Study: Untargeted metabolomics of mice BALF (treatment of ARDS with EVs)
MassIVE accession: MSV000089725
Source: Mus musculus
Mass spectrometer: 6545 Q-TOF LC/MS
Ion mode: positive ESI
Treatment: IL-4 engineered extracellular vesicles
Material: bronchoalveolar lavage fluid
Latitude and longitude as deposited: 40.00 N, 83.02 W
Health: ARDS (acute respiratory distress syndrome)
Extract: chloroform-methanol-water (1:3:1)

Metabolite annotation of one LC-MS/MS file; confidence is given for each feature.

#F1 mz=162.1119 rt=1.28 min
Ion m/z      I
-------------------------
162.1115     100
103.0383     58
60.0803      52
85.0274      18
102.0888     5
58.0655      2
Composition C7H16NO3+; not identified further. Confidence 1.00.
Fragment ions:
58.0655: C3H8N+
60.0803: C3H10N+
85.0274: C4H5O2+
103.0383: C4H7O3+
162.1115: C7H16NO3+ (precursor)

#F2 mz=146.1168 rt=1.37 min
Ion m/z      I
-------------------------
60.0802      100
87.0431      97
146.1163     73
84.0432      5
Composition C7H16NO2+; not identified further. Confidence 1.00.
Fragment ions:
60.0802: C3H10N+
84.0432: C4H6NO+
87.0431: C4H7O2+
146.1163: C7H16NO2+ (precursor)

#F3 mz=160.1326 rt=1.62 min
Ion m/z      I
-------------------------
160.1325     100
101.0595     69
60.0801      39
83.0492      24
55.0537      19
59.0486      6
Composition C8H18NO2+; not identified further. Confidence 1.00.
Fragment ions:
55.0537: C4H7+
59.0486: C3H7O+
60.0801: C3H10N+
83.0492: C5H7O+
101.0595: C5H9O2+
160.1325: C8H18NO2+ (precursor)

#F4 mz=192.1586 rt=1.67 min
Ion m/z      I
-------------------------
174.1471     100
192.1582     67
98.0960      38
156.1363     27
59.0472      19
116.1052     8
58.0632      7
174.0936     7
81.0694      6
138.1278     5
Composition C9H22NO3+; not identified further. This ion alone may not settle the call. Confidence 0.97.
Fragment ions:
81.0694: C6H9+
98.0960: C6H12N+
138.1278: C9H16N+
174.1471: C9H20NO2+
192.1582: C9H22NO3+ (precursor)

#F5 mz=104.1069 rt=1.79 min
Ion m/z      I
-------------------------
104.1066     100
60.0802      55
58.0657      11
Composition C5H14NO+; not identified further. Likely class: Organonitrogen compounds. Confidence 1.00.
Fragment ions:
58.0657: C3H8N+
60.0802: C3H10N+
104.1066: C5H14NO+ (precursor)

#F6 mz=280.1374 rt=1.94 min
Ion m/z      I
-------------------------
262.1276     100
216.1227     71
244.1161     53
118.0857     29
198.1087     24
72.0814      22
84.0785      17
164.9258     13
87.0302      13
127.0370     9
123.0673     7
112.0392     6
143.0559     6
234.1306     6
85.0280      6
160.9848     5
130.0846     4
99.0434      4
Likely formula C11H21NO7 ([M+H]+, ion C11H22NO7+). Likely class: Carboxylic acids and derivatives. Confidence 0.96.
Structure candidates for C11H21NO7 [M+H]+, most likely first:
N-(1-Deoxy-1-fructosyl)valine, CC(C)C(NCC1(O)OC(CO)C(O)C1O)C(=O)O 0.15
CC(C)C(NCC(=O)C(O)C(O)C(O)CO)C(=O)O 0.08
N-(1-deoxy-fructopyranos-1-yl)-valine betaine, CC(C)C(NCC1(O)OCC(O)C(O)C1O)C(=O)O 0.07
not listed 0.70
Fragment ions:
85.0280: C4H5O2+
99.0434: C5H7O2+
112.0392: C5H6NO2+
118.0857: C5H12NO2+
130.0846: C6H12NO2+
216.1227: C10H18NO4+
244.1161: C11H18NO5+
262.1276: C11H20NO6+

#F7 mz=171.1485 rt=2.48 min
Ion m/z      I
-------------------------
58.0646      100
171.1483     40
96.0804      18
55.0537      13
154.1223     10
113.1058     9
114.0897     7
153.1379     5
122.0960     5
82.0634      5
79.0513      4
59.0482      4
Likely formula C9H18N2O ([M+H]+, ion C9H19N2O+). Confidence 0.97.
Structure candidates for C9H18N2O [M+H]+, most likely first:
CC1(C)CC(=NO)CC(C)(C)N1 0.38
not listed 0.62
Fragment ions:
55.0537: C4H7+
58.0646: C3H8N+
59.0482: C3H7O+
96.0804: C6H10N+
122.0960: C8H12N+
153.1379: C9H17N2+
154.1223: C9H16NO+
171.1483: C9H19N2O+ (precursor)

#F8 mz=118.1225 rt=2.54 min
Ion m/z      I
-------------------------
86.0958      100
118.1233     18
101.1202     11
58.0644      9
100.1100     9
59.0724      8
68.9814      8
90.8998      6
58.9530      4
Composition C6H16NO+; not identified further. Confidence 1.00.
Structure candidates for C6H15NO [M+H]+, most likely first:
N,N-diethylethanamine oxide, CC[N+]([O-])(CC)CC 0.10
not listed 0.90
Fragment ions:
58.0644: C3H8N+
86.0958: C5H12N+
118.1233: C6H16NO+ (precursor)

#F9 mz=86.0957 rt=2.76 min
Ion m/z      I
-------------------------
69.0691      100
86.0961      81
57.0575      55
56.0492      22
Composition C5H12N+; not identified further. Confidence 1.00.
Fragment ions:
56.0492: C3H6N+
69.0691: C5H9+
86.0961: C5H12N+ (precursor)

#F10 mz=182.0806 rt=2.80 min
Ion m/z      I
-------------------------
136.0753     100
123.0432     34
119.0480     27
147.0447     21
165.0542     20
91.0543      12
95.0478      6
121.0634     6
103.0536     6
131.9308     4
Composition C9H12NO3+; not identified further. Confidence 1.00.
Fragment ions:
91.0543: C7H7+
95.0478: C6H7O+
103.0536: C8H7+
119.0480: C8H7O+
121.0634: C8H9O+
123.0432: C7H7O2+
136.0753: C8H10NO+
165.0542: C9H9O3+

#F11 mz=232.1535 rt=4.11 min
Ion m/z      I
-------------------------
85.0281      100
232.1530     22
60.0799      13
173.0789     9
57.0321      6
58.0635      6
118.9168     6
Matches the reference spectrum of CAR 4:0: C11H22NO4, ion [M]+. The spectrum gives chain length, not branching or attachment site.
Fragment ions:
60.0799: C3H10N+
85.0281: C4H5O2+
173.0789: C8H13O4+
232.1530: C11H22NO4+ (precursor)

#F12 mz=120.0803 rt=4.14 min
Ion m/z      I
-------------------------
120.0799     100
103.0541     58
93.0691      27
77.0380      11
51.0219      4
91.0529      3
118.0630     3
Composition C8H10N+; not identified further. Confidence 1.00.
Fragment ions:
51.0219: C4H3+
77.0380: C6H5+
91.0529: C7H7+
93.0691: C7H9+
103.0541: C8H7+
120.0799: C8H10N+ (precursor)

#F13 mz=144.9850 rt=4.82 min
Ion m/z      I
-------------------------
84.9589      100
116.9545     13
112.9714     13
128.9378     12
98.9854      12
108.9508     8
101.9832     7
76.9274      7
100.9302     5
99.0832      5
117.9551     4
No annotation.

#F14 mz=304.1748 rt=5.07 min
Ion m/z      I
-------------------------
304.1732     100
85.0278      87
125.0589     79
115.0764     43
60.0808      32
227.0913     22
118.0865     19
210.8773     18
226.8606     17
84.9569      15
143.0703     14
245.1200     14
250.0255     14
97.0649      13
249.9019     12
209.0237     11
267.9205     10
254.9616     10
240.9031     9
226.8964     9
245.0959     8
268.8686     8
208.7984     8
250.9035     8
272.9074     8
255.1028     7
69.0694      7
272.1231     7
CAR 7:1;O2, C14H25NO6, [M+H]+; acylcarnitine by its class-specific fragments. The places of the oxygens and of any double bond are not determined.
Fragment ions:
60.0808: C3H10N+
69.0694: C5H9+
85.0278: C4H5O2+
97.0649: C6H9O+
118.0865: C5H12NO2+
125.0589: C7H9O2+
143.0703: C7H11O3+
227.0913: C11H15O5+
304.1732: C14H26NO6+ (precursor)

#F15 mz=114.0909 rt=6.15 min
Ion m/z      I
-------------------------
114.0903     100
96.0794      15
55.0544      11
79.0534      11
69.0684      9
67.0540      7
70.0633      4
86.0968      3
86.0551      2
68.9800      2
Composition C6H12NO+; not identified further. Confidence 1.00.
Fragment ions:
55.0544: C4H7+
67.0540: C5H7+
79.0534: C6H7+
86.0968: C5H12N+
96.0794: C6H10N+
114.0903: C6H12NO+ (precursor)

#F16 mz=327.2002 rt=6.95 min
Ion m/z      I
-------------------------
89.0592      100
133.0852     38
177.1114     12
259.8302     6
Best structure, with high confidence: heptaethylene glycol, OCCOCCOCCOCCOCCOCCOCCO (C14H30O8, [M+H]+). Confidence 0.95.
Structure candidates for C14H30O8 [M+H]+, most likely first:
heptaethylene glycol, OCCOCCOCCOCCOCCOCCOCCO 0.95
not listed 0.05
Fragment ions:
89.0592: C4H9O2+ from *CCOCCO
133.0852: C6H13O3+ from *CCOCCOCCO
177.1114: C8H17O4+ from *CCOCCOCCOCCO

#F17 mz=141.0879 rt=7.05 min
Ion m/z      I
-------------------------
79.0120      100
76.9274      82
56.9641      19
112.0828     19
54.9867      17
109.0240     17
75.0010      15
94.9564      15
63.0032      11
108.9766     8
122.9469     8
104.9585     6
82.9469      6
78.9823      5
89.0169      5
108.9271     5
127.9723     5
Not annotated.

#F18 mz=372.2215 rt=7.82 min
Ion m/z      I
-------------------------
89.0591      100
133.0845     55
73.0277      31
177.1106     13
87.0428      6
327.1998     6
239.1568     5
Likely formula C15H30O9 ([M+NH4]+, ion C15H34NO9+). Likely class: Carboxylic acids and derivatives. Confidence 0.97.
Structure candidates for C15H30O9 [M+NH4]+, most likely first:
O=COCCOCCOCCOCCOCCOCCOCCO (in silico) 0.22
O=C(O)CCOCCOCCOCCOCCOCCOCCO 0.05
not listed 0.73
Fragment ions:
73.0277: C3H5O2+
87.0428: C4H7O2+
89.0591: C4H9O2+
133.0845: C6H13O3+
177.1106: C8H17O4+
327.1998: C14H31O8+

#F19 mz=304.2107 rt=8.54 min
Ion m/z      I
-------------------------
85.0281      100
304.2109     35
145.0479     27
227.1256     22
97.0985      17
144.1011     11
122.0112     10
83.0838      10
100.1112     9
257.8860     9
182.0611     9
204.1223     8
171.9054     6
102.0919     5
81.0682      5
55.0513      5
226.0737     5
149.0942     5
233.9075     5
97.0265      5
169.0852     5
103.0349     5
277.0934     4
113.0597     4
[M+H]+ of CAR 8:0;O, C15H29NO5 (rule-based lipid annotation). The places of the oxygens and of any double bond are not determined.
Fragment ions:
85.0281: C4H5O2+
100.1112: C6H14N+
113.0597: C6H9O2+
144.1011: C7H14NO2+
145.0479: C6H9O4+
204.1223: C9H18NO4+
227.1256: C12H19O4+
304.2109: C15H30NO5+ (precursor)

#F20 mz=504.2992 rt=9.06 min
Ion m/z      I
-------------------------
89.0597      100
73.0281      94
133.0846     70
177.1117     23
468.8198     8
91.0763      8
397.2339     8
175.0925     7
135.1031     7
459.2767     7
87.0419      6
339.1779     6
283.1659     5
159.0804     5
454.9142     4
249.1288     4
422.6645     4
Likely formula C21H42O12 ([M+NH4]+, ion C21H46NO12+). Likely class: Carboxylic acids and derivatives. Confidence 0.91.
Fragment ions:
73.0281: C3H5O2+
89.0597: C4H9O2+
133.0846: C6H13O3+
159.0804: C11H11O+
177.1117: C8H17O4+
459.2767: C20H43O11+
